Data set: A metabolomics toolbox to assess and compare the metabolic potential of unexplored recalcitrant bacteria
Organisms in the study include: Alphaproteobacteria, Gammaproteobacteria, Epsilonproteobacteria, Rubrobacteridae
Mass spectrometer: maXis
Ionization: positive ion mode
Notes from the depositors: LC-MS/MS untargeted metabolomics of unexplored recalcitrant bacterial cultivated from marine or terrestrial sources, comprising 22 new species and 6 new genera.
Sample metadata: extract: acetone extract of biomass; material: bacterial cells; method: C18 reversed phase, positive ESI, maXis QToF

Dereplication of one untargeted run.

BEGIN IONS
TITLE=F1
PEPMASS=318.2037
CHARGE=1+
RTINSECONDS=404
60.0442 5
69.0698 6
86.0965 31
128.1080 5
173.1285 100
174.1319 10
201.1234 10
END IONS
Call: C14H28N3O5+; most likely C14H27N3O5 as [M+H]+. No structure assigned.
Annotated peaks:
201.1234 = C9H17N2O3+
173.1285 = C8H17N2O2+
128.1080 = C7H14NO+
86.0965 = C5H12N+
69.0698 = C5H9+
60.0442 = C2H6NO+
Structure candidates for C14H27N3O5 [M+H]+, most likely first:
35% Ser-Ile-Val, CCC(C)C(NC(=O)C(N)CO)C(=O)NC(C(=O)O)C(C)C
11% Ser-Leu-Val, CC(C)CC(NC(=O)C(N)CO)C(=O)NC(C(=O)O)C(C)C
54% other

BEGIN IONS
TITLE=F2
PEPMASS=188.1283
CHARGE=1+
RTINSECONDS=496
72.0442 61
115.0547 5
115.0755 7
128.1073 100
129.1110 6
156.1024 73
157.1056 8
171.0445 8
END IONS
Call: C9H18NO3+; most likely C9H17NO3 as [M+H]+. No structure assigned.
Annotated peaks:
156.1024 = C8H14NO2+ loss of CH4O
128.1073 = C7H14NO+ loss of C2H4O2
115.0755 = C6H11O2+ loss of C3H7NO
72.0442 = C3H6NO+
Structure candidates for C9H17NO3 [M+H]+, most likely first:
7% methyl 6-(dimethylamino)-6-oxohexanoate, COC(=O)CCCCC(=O)N(C)C
6% 7-(dimethylamino)-7-oxoheptanoic acid, CN(C)C(=O)CCCCCC(=O)O
5% methyl 5-(dimethylamino)-2-methyl-5-oxopentanoate, COC(=O)C(C)CCC(=O)N(C)C
82% other

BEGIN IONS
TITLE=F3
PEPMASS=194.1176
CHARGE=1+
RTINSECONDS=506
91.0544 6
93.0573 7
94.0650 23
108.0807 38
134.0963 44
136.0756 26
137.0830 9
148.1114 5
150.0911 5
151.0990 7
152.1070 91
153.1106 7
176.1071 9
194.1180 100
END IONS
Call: C11H16NO2+; most likely C11H15NO2 as [M+H]+. No structure assigned.
Annotated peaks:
194.1180 = precursor
176.1071 = C11H14NO+ loss of H2O
152.1070 = C9H14NO+ loss of C2H2O
150.0911 = C9H12NO+ loss of C2H4O
148.1114 = C10H14N+ loss of CH2O2
136.0756 = C8H10NO+ loss of C3H6O
134.0963 = C9H12N+ loss of C2H4O2
108.0807 = C7H10N+ loss of C4H6O2
94.0650 = C6H8N+
91.0544 = C7H7+

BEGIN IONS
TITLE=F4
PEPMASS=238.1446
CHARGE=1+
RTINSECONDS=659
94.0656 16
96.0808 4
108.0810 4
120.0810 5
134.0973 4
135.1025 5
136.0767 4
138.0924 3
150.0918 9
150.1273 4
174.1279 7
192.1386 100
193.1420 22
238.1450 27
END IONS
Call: C13H20NO3+; most likely C13H19NO3 as [M+H]+. No structure assigned.
Annotated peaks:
238.1450 = precursor
192.1386 = C12H18NO+ loss of CH2O2
174.1279 = C12H16N+ loss of CH2O2 + H2O
150.0918 = C9H12NO+ loss of C4H8O2
135.1025 = C6H15O3+
134.0973 = C9H12N+
120.0810 = C8H10N+
94.0656 = C6H8N+

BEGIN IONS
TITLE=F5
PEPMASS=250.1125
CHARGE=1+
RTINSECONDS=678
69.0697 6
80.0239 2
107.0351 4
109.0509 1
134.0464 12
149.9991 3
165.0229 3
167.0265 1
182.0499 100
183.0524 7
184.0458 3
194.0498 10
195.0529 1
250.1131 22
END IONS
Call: C11H16N5S+; most likely C11H15N5S as [M+H]+. No structure assigned. Likely class: Imidazopyrimidines.
Annotated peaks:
250.1131 = precursor
194.0498 = C7H8N5S+ loss of C4H8
182.0499 = C6H8N5S+ loss of C5H8
134.0464 = C5H4N5+
107.0351 = C4H3N4+
69.0697 = C5H9+
Structure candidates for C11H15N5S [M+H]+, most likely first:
34% N-(3-methylbut-2-enyl)-2-methylsulfanyl-7H-purin-6-amine, CSc1nc(NCC=C(C)C)c2[nH]cnc2n1
66% other

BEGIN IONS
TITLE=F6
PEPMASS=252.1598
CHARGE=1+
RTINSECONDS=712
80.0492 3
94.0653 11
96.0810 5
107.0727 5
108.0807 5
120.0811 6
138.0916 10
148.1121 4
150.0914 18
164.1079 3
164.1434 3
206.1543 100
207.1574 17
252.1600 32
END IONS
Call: C14H22NO3+; most likely C14H21NO3 as [M+H]+. No structure assigned.
Annotated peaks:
252.1600 = precursor
206.1543 = C13H20NO+ loss of CH2O2
150.0914 = C9H12NO+
138.0916 = C8H12NO+
120.0811 = C8H10N+
108.0807 = C7H10N+
96.0810 = C6H10N+
94.0653 = C6H8N+

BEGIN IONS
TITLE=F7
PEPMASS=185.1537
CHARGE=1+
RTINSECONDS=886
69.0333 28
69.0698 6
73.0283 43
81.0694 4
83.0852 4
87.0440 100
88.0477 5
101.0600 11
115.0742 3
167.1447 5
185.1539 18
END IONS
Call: Ion formula C11H21O2+; adduct and structure open.
Annotated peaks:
185.1539 = precursor
101.0600 = C5H9O2+ loss of C6H12
87.0440 = C4H7O2+ loss of C7H14
73.0283 = C3H5O2+
69.0698 = C5H9+
69.0333 = C4H5O+

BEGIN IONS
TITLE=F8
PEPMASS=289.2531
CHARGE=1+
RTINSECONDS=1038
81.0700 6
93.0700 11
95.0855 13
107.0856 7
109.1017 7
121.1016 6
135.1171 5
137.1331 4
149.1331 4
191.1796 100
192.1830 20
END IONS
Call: Ion formula C20H33O+; adduct and structure open.
Annotated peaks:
191.1796 = C14H23+ loss of C6H10O
149.1331 = C11H17+
137.1331 = C10H17+
135.1171 = C10H15+
121.1016 = C9H13+
109.1017 = C8H13+
107.0856 = C8H11+
95.0855 = C7H11+
93.0700 = C7H9+
81.0700 = C6H9+

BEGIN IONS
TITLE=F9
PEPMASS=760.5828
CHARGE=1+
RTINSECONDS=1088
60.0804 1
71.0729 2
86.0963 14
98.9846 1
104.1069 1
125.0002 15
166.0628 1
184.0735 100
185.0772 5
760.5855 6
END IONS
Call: [M+H]+ of PC 34:1, C42H82NO8P (rule-based lipid annotation).
Annotated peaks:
760.5855 = precursor
184.0735 = C5H15NO4P+
125.0002 = C2H6O4P+
86.0963 = C5H12N+

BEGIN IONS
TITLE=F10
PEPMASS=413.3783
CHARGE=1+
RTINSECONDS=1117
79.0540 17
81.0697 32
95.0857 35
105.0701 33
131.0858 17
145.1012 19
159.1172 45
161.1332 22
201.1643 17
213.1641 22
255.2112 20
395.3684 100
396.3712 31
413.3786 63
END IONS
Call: Ion formula C29H49O+; adduct and structure open.
Annotated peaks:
413.3786 = precursor
395.3684 = C29H47+ loss of H2O
255.2112 = C19H27+
213.1641 = C16H21+
201.1643 = C15H21+
161.1332 = C12H17+
159.1172 = C12H15+
145.1012 = C11H13+
131.0858 = C10H11+
105.0701 = C8H9+
95.0857 = C7H11+
81.0697 = C6H9+
79.0540 = C6H7+

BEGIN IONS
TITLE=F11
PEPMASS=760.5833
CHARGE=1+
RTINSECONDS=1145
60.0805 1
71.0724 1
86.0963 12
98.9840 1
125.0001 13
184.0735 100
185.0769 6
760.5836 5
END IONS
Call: Fragments are those of a phosphatidylcholine. Mass fits PC 34:1, C42H82NO8P, as [M+H]+.
Annotated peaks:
760.5836 = precursor
184.0735 = C5H15NO4P+
125.0001 = C2H6O4P+
86.0963 = C5H12N+

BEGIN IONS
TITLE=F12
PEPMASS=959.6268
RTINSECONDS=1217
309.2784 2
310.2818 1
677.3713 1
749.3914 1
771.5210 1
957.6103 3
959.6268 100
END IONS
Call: Not annotated.

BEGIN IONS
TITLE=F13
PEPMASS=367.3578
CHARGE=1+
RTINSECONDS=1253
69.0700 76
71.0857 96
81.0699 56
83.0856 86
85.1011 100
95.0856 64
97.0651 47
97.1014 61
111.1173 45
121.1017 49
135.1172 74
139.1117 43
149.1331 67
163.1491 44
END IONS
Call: Ion formula C24H47O2+; adduct and structure open. Likely class: Fatty Acyls.
Annotated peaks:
163.1491 = C12H19+
149.1331 = C11H17+
139.1117 = C9H15O+
135.1172 = C10H15+
121.1017 = C9H13+
111.1173 = C8H15+
97.1014 = C7H13+
97.0651 = C6H9O+
95.0856 = C7H11+
85.1011 = C6H13+
83.0856 = C6H11+
81.0699 = C6H9+
71.0857 = C5H11+
69.0700 = C5H9+

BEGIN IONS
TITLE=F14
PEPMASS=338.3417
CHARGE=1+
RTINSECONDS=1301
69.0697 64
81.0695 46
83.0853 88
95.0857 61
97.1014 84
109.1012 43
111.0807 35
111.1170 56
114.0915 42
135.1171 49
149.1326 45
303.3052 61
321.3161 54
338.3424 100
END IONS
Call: Ion formula C22H44NO+; adduct and structure open.
Annotated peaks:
338.3424 = precursor
321.3161 = C22H41O+ loss of NH3
303.3052 = C22H39+ loss of H2O + NH3
149.1326 = C11H17+
135.1171 = C10H15+
114.0915 = C6H12NO+
111.1170 = C8H15+
111.0807 = C7H11O+
109.1012 = C8H13+
97.1014 = C7H13+
95.0857 = C7H11+
83.0853 = C6H11+
81.0695 = C6H9+
69.0697 = C5H9+
